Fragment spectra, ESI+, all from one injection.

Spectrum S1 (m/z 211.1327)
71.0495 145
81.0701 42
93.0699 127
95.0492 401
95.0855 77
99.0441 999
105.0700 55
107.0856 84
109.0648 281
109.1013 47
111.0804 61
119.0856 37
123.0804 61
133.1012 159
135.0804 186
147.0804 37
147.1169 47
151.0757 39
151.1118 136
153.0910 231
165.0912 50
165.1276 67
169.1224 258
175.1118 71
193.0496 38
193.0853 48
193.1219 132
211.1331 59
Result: The ion is C12H19O3+. Eluted at 2.0 min.

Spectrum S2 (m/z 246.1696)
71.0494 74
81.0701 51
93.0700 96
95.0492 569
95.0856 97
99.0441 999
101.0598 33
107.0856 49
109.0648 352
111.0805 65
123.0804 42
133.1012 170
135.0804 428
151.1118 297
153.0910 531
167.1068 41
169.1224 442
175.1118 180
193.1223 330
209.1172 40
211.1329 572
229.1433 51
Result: Peaks explained: 211.1329 C12H19O3+, 99.0441 C5H7O2+, 95.0492 C6H7O+. The ion is C12H24NO4+. Eluted at 1.8 min.

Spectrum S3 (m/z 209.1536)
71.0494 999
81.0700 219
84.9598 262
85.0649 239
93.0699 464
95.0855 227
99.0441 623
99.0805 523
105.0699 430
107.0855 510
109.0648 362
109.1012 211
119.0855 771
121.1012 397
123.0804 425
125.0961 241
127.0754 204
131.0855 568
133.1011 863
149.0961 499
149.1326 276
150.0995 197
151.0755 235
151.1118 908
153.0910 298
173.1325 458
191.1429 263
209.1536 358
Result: Main product ions: 151.1118 C10H15O+, 131.0855 C10H11+, 119.0855 C9H11+, 99.0805 C6H11O+, 99.0441 C5H7O2+, 71.0494 C4H7O+. The ion is C13H21O2+. Eluted at 2.1 min.

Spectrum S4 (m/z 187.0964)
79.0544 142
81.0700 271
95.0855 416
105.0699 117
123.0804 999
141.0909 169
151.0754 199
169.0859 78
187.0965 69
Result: Peaks explained: 95.0855 C7H11+, 81.0700 C6H9+. The ion is C9H15O4+. Eluted at 2.0 min.

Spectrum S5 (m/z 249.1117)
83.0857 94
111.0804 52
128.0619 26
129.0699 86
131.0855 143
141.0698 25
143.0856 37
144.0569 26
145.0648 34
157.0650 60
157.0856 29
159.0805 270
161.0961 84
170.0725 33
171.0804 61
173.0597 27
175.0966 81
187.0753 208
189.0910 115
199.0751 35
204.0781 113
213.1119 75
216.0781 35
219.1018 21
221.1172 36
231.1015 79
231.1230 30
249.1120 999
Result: The ion is C14H17O4+. Eluted at 2.3 min.

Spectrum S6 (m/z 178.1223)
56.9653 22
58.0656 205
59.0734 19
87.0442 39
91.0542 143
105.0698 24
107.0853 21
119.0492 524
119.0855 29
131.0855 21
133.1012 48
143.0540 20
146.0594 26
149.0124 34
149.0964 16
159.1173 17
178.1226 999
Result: Fragments: 119.0492 C8H7O+, 58.0656 C3H8N+. The ion is C11H16NO+. Eluted at 2.2 min.
Structure candidates for C11H16NO [M]+, most likely first: 16% (2-formylphenyl)methyl-trimethylazanium, C[N+](C)(C)Cc1ccccc1C=O; 9% trimethyl(phenacyl)azanium, C[N+](C)(C)CC(=O)c1ccccc1; 6% (3-formylphenyl)methyl-trimethylazanium, C[N+](C)(C)Cc1cccc(C=O)c1; 69% other

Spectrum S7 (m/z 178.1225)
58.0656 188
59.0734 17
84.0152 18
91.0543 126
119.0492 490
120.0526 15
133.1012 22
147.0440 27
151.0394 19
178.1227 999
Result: The ion is C11H16NO+. Eluted at 1.8 min.
Structure candidates for C11H16NO [M]+, most likely first: 16% (2-formylphenyl)methyl-trimethylazanium, C[N+](C)(C)Cc1ccccc1C=O; 9% trimethyl(phenacyl)azanium, C[N+](C)(C)CC(=O)c1ccccc1; 6% (3-formylphenyl)methyl-trimethylazanium, C[N+](C)(C)Cc1cccc(C=O)c1; 69% other

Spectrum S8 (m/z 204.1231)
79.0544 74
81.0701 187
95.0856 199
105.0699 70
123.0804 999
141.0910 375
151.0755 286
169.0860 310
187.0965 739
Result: Assigned ions: 187.0965 C9H15O4+, 169.0860 C9H13O3+, 151.0755 C9H11O2+, 141.0910 C8H13O2+, 95.0856 C7H11+, 81.0701 C6H9+. The ion is C9H18NO4+. Eluted at 2.0 min.

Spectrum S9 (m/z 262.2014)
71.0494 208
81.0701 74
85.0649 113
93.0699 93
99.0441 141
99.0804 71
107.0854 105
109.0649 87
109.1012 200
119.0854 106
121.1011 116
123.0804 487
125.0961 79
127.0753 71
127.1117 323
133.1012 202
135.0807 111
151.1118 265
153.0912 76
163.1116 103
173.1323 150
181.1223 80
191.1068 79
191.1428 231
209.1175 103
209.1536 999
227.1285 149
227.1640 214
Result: Peaks explained: 209.1536 C13H21O2+, 127.1117 C8H15O+. Likely formula C13H24O4 ([M+NH4]+, ion C13H28NO4+). Eluted at 2.2 min.

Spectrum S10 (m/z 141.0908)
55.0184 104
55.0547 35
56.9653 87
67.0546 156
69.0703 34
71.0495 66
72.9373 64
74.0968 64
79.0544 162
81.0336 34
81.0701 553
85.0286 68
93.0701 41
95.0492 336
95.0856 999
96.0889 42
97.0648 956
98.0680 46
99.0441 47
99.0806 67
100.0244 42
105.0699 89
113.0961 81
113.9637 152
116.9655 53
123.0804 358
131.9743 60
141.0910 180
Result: Fragment formulas: 97.0648 C6H9O+, 95.0856 C7H11+, 81.0701 C6H9+. The ion is C8H13O2+. Eluted at 2.1 min.

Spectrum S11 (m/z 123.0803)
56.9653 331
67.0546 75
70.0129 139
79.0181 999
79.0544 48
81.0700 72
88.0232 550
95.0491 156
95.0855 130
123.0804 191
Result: Fragments: 95.0855 C7H11+, 95.0491 C6H7O+, 79.0181 C5H3O+, 67.0546 C5H7+. Likely formula C8H10O ([M+H]+, ion C8H11O+). Eluted at 1.8 min.

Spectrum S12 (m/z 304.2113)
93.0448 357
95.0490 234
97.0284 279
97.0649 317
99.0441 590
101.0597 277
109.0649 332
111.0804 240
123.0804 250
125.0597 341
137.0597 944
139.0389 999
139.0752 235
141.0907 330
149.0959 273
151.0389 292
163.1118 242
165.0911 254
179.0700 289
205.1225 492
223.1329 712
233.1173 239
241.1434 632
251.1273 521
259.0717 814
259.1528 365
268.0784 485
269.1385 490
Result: The ion is C15H30NO5+. Another ion of the same compound would help confirm this. Eluted at 2.1 min.

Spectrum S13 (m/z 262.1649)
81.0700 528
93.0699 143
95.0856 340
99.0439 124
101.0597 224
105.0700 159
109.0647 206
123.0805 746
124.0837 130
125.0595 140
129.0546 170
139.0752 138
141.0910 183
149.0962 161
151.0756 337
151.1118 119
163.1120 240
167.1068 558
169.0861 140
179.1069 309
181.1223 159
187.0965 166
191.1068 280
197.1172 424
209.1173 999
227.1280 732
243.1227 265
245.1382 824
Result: Peaks explained: 245.1382 C12H21O5+, 227.1280 C12H19O4+, 209.1173 C12H17O3+. The ion is C12H24NO5+. Eluted at 2.0 min.

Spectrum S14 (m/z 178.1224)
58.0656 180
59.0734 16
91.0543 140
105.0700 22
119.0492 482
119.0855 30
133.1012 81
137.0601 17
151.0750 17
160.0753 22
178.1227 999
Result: Fragment formulas: 119.0855 C9H11+, 119.0492 C8H7O+, 105.0700 C8H9+, 91.0543 C7H7+, 58.0656 C3H8N+. The ion is C11H16NO+. Eluted at 2.0 min.
Structure candidates for C11H16NO [M]+, most likely first: 16% (2-formylphenyl)methyl-trimethylazanium, C[N+](C)(C)Cc1ccccc1C=O; 9% trimethyl(phenacyl)azanium, C[N+](C)(C)CC(=O)c1ccccc1; 6% (3-formylphenyl)methyl-trimethylazanium, C[N+](C)(C)Cc1cccc(C=O)c1; 69% other

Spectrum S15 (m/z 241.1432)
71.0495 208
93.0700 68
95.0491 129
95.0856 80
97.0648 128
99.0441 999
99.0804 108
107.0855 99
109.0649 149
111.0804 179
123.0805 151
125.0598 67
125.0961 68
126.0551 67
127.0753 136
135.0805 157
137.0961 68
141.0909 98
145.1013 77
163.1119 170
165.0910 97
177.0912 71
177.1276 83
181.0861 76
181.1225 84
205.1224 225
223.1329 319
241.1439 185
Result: Fragments: 223.1329 C13H19O3+, 205.1224 C13H17O2+, 99.0441 C5H7O2+, 71.0495 C4H7O+. The ion is C13H21O4+. Eluted at 2.0 min.

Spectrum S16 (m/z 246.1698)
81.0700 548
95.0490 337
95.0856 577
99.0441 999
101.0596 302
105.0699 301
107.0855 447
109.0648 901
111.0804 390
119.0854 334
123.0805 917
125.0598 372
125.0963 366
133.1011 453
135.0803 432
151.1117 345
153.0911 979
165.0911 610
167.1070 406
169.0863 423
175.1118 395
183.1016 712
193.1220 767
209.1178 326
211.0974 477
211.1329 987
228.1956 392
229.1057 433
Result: Assigned ions: 211.1329 C12H19O3+, 99.0441 C5H7O2+. Likely formula C12H20O4 ([M+NH4]+, ion C12H24NO4+). Eluted at 2.0 min.

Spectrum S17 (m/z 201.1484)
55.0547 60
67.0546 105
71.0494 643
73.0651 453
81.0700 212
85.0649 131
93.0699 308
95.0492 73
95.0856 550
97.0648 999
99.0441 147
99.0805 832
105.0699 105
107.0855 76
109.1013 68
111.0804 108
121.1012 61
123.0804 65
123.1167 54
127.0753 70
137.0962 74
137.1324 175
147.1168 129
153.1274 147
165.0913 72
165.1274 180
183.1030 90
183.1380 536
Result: Main product ions: 99.0805 C6H11O+, 97.0648 C6H9O+, 71.0494 C4H7O+. Likely formula C11H20O3 ([M+H]+, ion C11H21O3+). Eluted at 1.9 min.

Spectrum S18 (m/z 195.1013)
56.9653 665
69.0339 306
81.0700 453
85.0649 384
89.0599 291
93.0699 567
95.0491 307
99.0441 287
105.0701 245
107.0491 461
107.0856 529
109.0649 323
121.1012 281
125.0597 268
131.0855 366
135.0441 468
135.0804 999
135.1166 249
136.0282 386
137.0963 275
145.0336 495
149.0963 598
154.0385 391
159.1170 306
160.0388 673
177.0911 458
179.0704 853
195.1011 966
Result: Assigned ions: 179.0704 C10H11O3+, 149.0963 C10H13O+, 135.0804 C9H11O+. Likely formula C11H14O3 ([M+H]+, ion C11H15O3+). Eluted at 2.0 min.

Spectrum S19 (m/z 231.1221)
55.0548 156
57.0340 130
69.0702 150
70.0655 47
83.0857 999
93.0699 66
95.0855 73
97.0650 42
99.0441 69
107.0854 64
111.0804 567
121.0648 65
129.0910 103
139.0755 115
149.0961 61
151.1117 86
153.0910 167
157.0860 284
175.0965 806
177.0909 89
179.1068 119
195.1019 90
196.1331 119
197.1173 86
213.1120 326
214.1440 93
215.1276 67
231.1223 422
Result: Assigned ions: 213.1120 C11H17O4+, 175.0965 C8H15O4+, 111.0804 C7H11O+, 83.0857 C6H11+. Likely formula C11H18O5 ([M+H]+, ion C11H19O5+). Eluted at 2.1 min.
Structure candidates for C11H18O5 [M+H]+, most likely first: 28% 8-(oxiran-2-ylmethoxy)-8-oxooctanoic acid, O=C(O)CCCCCCC(=O)OCC1CO1; 72% other

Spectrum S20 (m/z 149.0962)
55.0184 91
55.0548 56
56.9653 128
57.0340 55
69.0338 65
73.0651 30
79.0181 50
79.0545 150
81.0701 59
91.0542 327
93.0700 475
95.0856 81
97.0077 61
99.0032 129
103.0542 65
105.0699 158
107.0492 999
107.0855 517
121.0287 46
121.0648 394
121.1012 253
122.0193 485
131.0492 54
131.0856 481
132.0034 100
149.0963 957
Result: Fragments: 131.0856 C10H11+, 107.0855 C8H11+, 107.0492 C7H7O+. The ion is C10H13O+. Eluted at 2.1 min.

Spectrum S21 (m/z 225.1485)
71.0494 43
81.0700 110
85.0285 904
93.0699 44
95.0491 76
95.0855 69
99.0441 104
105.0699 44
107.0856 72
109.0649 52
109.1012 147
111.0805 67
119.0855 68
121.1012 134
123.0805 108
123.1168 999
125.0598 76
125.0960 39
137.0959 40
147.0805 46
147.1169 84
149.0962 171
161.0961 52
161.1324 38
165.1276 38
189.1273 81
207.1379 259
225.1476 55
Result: Peaks explained: 207.1379 C13H19O2+, 123.1168 C9H15+, 85.0285 C4H5O2+. The ion is C13H21O3+. Eluted at 1.9 min.

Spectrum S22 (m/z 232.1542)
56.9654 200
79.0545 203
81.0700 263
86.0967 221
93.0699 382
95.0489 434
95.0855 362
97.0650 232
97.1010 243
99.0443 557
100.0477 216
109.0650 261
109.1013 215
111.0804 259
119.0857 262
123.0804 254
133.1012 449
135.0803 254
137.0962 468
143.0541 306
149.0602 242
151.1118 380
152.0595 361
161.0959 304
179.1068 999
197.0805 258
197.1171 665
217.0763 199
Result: Assigned ions: 197.1171 C11H17O3+, 179.1068 C11H15O2+, 99.0443 C5H7O2+. The ion is C11H22NO4+. Eluted at 1.8 min.

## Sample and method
Species: Homo sapiens
MS platform: Q Exactive
Preparation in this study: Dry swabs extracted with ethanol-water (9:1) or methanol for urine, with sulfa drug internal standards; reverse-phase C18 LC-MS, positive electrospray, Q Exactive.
Material: anal region
Extract: ethanol-water (9:1)
Clinical group: healthy
Method: C18 positive ESI, Q Exactive
Project: Amerindians UrbanizationGradient
MassIVE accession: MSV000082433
